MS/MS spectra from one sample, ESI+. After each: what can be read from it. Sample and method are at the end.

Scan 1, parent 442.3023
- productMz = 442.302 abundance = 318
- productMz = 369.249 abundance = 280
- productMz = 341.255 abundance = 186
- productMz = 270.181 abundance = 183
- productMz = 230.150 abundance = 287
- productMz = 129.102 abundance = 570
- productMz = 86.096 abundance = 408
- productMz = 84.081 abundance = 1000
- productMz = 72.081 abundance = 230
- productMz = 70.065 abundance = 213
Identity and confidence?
Level 4: C21H39N5O5 | [M+H]+. Retention time: 201 s.

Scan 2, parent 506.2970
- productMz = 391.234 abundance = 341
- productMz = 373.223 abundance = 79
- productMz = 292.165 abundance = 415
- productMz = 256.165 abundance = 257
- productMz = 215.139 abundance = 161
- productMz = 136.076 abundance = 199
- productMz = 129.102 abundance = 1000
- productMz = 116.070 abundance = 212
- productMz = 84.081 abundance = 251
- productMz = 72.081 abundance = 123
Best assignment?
Fragment formulas: 391.234 C20H31N4O4+, 292.165 C15H22N3O3+, 256.165 C12H22N3O3+, 129.102 C6H13N2O+. C25H40N5O6+; most likely C25H39N5O6 as [M+H]+. No structure assigned. Retention time: 201 s.
Possible structures for C25H39N5O6 [M+H]+ (probability): CC(C)C(NC(=O)C(CCCCN)NC(=O)C(N)Cc1ccc(O)cc1)C(=O)N1CCCC1C(=O)O (in silico) 22%; not listed 78%

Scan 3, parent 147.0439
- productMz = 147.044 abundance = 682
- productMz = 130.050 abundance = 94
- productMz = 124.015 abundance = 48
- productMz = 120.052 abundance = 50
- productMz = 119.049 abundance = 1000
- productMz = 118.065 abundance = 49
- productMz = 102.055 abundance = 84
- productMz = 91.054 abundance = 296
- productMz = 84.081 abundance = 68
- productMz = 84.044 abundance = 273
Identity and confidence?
Fragments: 119.049 C8H7O+, 91.054 C7H7+. The ion is C9H7O2+. Retention time: 202 s.

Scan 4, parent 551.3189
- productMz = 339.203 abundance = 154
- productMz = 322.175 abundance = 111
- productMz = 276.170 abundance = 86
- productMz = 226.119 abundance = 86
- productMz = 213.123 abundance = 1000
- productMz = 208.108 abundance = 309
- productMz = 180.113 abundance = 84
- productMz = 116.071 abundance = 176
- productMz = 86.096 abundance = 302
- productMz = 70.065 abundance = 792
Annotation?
Fragments: 213.123 C10H17N2O3+, 208.108 C10H14N3O2+, 70.065 C4H8N+. C26H43N6O7+; most likely C26H42N6O7 as [M+H]+. No structure assigned. Likely class: Polypeptides. Retention time: 205 s.
Possible structures for C26H42N6O7 [M+H]+ (probability): CC(C)CC(NC(=O)C1CCCN1C(=O)C(N)CCC(N)=O)C(=O)N1CCCC1C(=O)N1CCCC1C(=O)O (in silico) 8%; CCC(C)C(NC(=O)C(CCC(N)=O)NC(=O)C1CCCN1)C(=O)N1CCCC1C(=O)N1CCCC1C(=O)O (in silico) 3%; CCC(C)C(NC(=O)C1CCCN1C(=O)C(N)CCC(N)=O)C(=O)N1CCCC1C(=O)N1CCCC1C(=O)O (in silico) 3%; not listed 86%

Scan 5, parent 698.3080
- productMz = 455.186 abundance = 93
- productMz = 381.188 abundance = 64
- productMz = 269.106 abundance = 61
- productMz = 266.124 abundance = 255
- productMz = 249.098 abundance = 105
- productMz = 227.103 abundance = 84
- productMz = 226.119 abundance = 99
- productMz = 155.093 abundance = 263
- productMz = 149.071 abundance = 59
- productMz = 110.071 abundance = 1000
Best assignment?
Fragment formulas: 155.093 C6H11N4O+, 149.071 C8H9N2O+, 110.071 C5H8N3+. C32H44N9O7S+; most likely C32H43N9O7S as [M+H]+. No structure assigned. Likely class: Carboxylic acids and derivatives. Retention time: 206 s.
Possible structures for C32H43N9O7S [M+H]+ (probability): CSCCC(NC(=O)C(N)Cc1c[nH]c2ccccc12)C(=O)NC(Cc1cnc[nH]1)C(=O)NC(CCC(N)=O)C(=O)N1CCCC1C(=O)O (in silico) 22%; not listed 78%

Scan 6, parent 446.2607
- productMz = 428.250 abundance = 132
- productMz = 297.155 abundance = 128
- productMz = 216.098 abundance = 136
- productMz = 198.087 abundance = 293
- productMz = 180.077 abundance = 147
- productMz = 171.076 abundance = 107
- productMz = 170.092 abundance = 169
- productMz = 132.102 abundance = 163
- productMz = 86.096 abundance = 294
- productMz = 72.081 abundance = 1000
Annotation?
Peaks explained: 86.096 C5H12N+, 72.081 C4H10N+. C19H36N5O7+; most likely C19H35N5O7 as [M+H]+. No structure assigned. Retention time: 208 s.

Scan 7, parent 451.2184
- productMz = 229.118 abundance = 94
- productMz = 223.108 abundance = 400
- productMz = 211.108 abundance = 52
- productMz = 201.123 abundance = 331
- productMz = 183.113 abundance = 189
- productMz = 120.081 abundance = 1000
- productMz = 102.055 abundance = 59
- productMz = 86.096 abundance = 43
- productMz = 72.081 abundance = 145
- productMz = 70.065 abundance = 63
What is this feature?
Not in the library, but it fragments like Glu-Val-Phe (CC(C)C(NC(=O)C(N)CCC(=O)O)C(=O)NC(Cc1ccccc1)C(=O)O) offset by +57.0215 = +C2H3NO. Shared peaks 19, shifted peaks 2. Formula C21H30N4O7, [M+H]+. Retention time: 210 s.

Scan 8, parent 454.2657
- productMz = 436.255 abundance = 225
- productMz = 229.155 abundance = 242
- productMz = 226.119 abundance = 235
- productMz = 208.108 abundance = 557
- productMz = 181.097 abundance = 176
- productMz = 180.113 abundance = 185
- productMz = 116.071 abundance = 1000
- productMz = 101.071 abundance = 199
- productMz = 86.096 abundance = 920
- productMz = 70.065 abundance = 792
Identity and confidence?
Peaks explained: 116.071 C5H10NO2+, 86.096 C5H12N+, 70.065 C4H8N+. C21H36N5O6+; most likely C21H35N5O6 as [M+H]+. No structure assigned. Likely class: Polypeptides. Retention time: 210 s.
Possible structures for C21H35N5O6 [M+H]+ (probability): CC(C)CC(NC(=O)C1CCCN1C(=O)C(N)CCC(N)=O)C(=O)N1CCCC1C(=O)O (in silico) 9%; CCC(C)C(NC(=O)C1CCCN1C(=O)C(N)CCC(N)=O)C(=O)N1CCCC1C(=O)O (in silico) 5%; not listed 86%

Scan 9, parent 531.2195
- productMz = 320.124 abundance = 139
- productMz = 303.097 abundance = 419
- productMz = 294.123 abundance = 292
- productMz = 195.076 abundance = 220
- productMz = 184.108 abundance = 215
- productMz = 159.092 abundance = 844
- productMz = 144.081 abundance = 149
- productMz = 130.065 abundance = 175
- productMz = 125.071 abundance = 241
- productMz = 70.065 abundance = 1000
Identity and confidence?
Assigned ions: 303.097 C15H15N2O5+, 294.123 C17H16N3O2+, 195.076 C9H11N2O3+, 159.092 C10H11N2+, 125.071 C6H9N2O+, 70.065 C4H8N+. C24H31N6O8+; most likely C24H30N6O8 as [M+H]+. No structure assigned. Likely class: Polypeptides. Retention time: 214 s.
Possible structures for C24H30N6O8 [M+H]+ (probability): NC(=O)CC(N)C(=O)N1CCCC1C(=O)NC(Cc1c[nH]c2ccccc12)C(=O)NC(CC(=O)O)C(=O)O (in silico) 22%; not listed 78%

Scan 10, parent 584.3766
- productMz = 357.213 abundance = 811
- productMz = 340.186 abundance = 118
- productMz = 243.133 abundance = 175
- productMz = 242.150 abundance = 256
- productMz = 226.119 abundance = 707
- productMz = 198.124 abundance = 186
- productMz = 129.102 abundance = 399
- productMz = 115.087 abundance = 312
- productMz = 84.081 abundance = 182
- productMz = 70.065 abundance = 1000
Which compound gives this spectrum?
Assigned ions: 357.213 C16H29N4O5+, 226.119 C10H16N3O3+, 70.065 C4H8N+. C27H50N7O7+; most likely C27H49N7O7 as [M+H]+. No structure assigned. Retention time: 214 s.
Possible structures for C27H49N7O7 [M+H]+ (probability): CC(C)CC(NC(=O)C(CCC(N)=O)NC(=O)C1CCCN1C(=O)C(NC(=O)C(N)CCCCN)C(C)C)C(=O)O (in silico) 9%; CCC(C)C(NC(=O)C(CCC(N)=O)NC(=O)C1CCCN1C(=O)C(NC(=O)C(N)CCCCN)C(C)C)C(=O)O (in silico) 3%; not listed 88%

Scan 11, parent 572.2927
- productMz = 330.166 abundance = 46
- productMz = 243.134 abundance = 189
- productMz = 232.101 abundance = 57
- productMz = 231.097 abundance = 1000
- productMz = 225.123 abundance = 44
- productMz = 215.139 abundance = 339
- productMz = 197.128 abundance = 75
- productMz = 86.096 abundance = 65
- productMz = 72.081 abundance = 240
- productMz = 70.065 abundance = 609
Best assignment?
Fragments: 231.097 C9H15N2O5+, 70.065 C4H8N+. C25H42N5O10+; most likely C25H41N5O10 as [M+H]+. No structure assigned. Retention time: 214 s.
Possible structures for C25H41N5O10 [M+H]+ (probability): CCC(C)C(NC(=O)C(N)CCC(=O)O)C(=O)NC(C(=O)N1CCCC1C(=O)NC(CC(=O)O)C(=O)O)C(C)C (in silico) 6%; CC(C)CC(NC(=O)C(N)CCC(=O)O)C(=O)NC(C(=O)N1CCCC1C(=O)NC(CC(=O)O)C(=O)O)C(C)C (in silico) 4%; not listed 90%

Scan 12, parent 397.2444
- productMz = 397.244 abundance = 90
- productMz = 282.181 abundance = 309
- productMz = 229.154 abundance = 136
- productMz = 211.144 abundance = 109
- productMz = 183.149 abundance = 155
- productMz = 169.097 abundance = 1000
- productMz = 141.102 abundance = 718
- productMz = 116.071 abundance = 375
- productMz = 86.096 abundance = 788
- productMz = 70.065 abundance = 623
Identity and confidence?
Fragment formulas: 169.097 C8H13N2O2+, 141.102 C7H13N2O+, 86.096 C5H12N+, 70.065 C4H8N+. C19H33N4O5+; most likely C19H32N4O5 as [M+H]+. No structure assigned. Likely class: Polypeptides. Retention time: 215 s.
Possible structures for C19H32N4O5 [M+H]+ (probability): CC(C)CC(NC(=O)C1CCCN1C(=O)C(C)N)C(=O)N1CCCC1C(=O)O (in silico) 9%; CCC(C)C(NC(=O)C1CCCN1C(=O)C(C)N)C(=O)N1CCCC1C(=O)O (in silico) 6%; not listed 85%

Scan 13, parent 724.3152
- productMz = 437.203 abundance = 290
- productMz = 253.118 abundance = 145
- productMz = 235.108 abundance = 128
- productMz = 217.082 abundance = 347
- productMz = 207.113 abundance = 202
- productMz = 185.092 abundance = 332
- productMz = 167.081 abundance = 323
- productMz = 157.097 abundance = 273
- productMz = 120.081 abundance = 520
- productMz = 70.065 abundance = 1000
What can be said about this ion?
Fragment formulas: 217.082 C8H13N2O5+, 185.092 C8H13N2O3+, 167.081 C8H11N2O2+, 157.097 C7H13N2O2+, 120.081 C8H10N+, 70.065 C4H8N+. C31H46N7O13+; most likely C31H45N7O13 as [M+H]+. No structure assigned. Likely class: Polypeptides. Retention time: 215 s.
Possible structures for C31H45N7O13 [M+H]+ (probability): CC(NC(=O)C(CC(=O)O)NC(=O)C(N)C(C)O)C(=O)N1CCCC1C(=O)NC(CO)C(=O)NC(Cc1ccccc1)C(=O)NC(CO)C(=O)O (in silico) 20%; not listed 80%

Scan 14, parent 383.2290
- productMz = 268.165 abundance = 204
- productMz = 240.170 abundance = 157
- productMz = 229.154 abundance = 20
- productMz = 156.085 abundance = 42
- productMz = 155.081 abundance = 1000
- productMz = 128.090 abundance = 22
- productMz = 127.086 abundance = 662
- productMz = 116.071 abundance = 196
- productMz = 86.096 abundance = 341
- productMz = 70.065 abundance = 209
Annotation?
C18H31N4O5+; most likely C18H30N4O5 as [M+H]+. No structure assigned. Likely class: Polypeptides. Retention time: 217 s.
Possible structures for C18H30N4O5 [M+H]+ (probability): CCC(C)C(NC(=O)C1CCCN1C(=O)CN)C(=O)N1CCCC1C(=O)O 21%; CC(C)CC(NC(=O)C1CCCN1C(=O)CN)C(=O)N1CCCC1C(=O)O (in silico) 8%; not listed 71%

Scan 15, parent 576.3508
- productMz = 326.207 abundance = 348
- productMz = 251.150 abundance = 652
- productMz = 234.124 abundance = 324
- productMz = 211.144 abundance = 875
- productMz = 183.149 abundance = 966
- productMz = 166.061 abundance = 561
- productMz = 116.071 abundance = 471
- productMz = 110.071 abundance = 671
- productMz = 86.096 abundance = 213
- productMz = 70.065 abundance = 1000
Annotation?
Fragment formulas: 183.149 C10H19N2O+, 70.065 C4H8N+. C28H46N7O6+; most likely C28H45N7O6 as [M+H]+. No structure assigned. Likely class: Polypeptides. Retention time: 217 s.
Possible structures for C28H45N7O6 [M+H]+ (probability): CC(C)CC(NC(=O)C1CCCN1C(=O)C(CC(C)C)NC(=O)C(N)Cc1cnc[nH]1)C(=O)N1CCCC1C(=O)O 30%; CC(C)CC(N)C(=O)NC(Cc1cnc[nH]1)C(=O)N1CCCC1C(=O)NC(CC(C)C)C(=O)N1CCCC1C(=O)O (in silico) 4%; not listed 66%

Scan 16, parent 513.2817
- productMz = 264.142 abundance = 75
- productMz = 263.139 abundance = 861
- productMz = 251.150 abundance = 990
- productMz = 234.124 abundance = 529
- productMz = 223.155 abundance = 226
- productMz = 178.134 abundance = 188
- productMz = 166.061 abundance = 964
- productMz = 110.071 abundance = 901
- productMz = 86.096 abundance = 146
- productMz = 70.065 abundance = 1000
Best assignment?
Main product ions: 251.150 C12H19N4O2+, 70.065 C4H8N+. C26H37N6O5+; most likely C26H36N6O5 as [M+H]+. No structure assigned. Likely class: Polypeptides. Retention time: 219 s.
Possible structures for C26H36N6O5 [M+H]+ (probability): Angiotensin I/II (5-8), CCC(C)C(N)C(=O)NC(Cc1cnc[nH]1)C(=O)N1CCCC1C(=O)NC(Cc1ccccc1)C(=O)O 34%; CC(C)CC(N)C(=O)NC(Cc1cnc[nH]1)C(=O)N1CCCC1C(=O)NC(Cc1ccccc1)C(=O)O (in silico) 11%; not listed 55%

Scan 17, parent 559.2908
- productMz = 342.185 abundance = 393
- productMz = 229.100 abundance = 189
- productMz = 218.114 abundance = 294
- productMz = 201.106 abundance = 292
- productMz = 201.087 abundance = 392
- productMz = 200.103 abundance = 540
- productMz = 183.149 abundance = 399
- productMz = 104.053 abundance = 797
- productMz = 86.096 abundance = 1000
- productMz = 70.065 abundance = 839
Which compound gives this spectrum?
Assigned ions: 86.096 C5H12N+, 70.065 C4H8N+. C24H43N6O7S+; most likely C24H42N6O7S as [M+H]+. No structure assigned. Likely class: Polypeptides. Retention time: 221 s.
Possible structures for C24H42N6O7S [M+H]+ (probability): CCC(C)C(NC(=O)C1CCCN1C(=O)C(N)CCSC)C(=O)NC(CCC(N)=O)C(=O)NC(C)C(=O)O 29%; CSCCC(N)C(=O)N1CCCC1C(=O)NC(CC(C)C)C(=O)NC(CCC(N)=O)C(=O)NC(C)C(=O)O (in silico) 5%; not listed 66%

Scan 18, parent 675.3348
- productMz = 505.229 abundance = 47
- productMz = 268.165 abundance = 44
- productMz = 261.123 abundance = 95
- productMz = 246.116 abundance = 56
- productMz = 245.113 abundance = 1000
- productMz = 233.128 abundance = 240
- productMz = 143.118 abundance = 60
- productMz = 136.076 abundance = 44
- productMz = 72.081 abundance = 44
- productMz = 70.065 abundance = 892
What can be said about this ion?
Fragment formulas: 245.113 C10H17N2O5+, 233.128 C13H17N2O2+, 70.065 C4H8N+. C32H47N6O10+; most likely C32H46N6O10 as [M+H]+. No structure assigned. Retention time: 221 s.

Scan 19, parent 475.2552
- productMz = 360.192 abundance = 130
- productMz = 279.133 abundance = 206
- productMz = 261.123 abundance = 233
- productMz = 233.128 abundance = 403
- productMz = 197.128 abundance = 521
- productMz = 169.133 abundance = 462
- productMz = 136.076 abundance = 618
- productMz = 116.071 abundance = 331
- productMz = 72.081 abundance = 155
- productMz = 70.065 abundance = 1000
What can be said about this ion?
Main product ions: 233.128 C13H17N2O2+, 197.128 C10H17N2O2+, 169.133 C9H17N2O+, 136.076 C8H10NO+, 116.071 C5H10NO2+, 70.065 C4H8N+. C24H35N4O6+; most likely C24H34N4O6 as [M+H]+. No structure assigned. Likely class: Polypeptides. Retention time: 221 s.
Possible structures for C24H34N4O6 [M+H]+ (probability): CC(C)C(N)C(=O)N1CCCC1C(=O)NC(Cc1ccc(O)cc1)C(=O)N1CCCC1C(=O)O (in silico) 22%; not listed 78%

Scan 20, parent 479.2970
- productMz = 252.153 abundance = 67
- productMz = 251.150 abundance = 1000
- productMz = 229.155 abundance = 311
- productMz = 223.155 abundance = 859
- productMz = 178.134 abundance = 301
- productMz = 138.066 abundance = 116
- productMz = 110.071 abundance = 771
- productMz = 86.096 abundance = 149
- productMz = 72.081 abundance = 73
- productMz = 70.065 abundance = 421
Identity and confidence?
Fragments: 251.150 C12H19N4O2+, 223.155 C11H19N4O+, 110.071 C5H8N3+. The ion is C23H39N6O5+. Likely class: Polypeptides. Retention time: 222 s.

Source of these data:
Source given for the study: food fermentation metagenome
Mass spectrometer: Q Exactive
Preparation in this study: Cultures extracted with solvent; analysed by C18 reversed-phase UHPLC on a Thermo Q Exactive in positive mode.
Method: C18 RP-UHPLC positive, Q Exactive
Data set: cheese cultures - Jan 2018
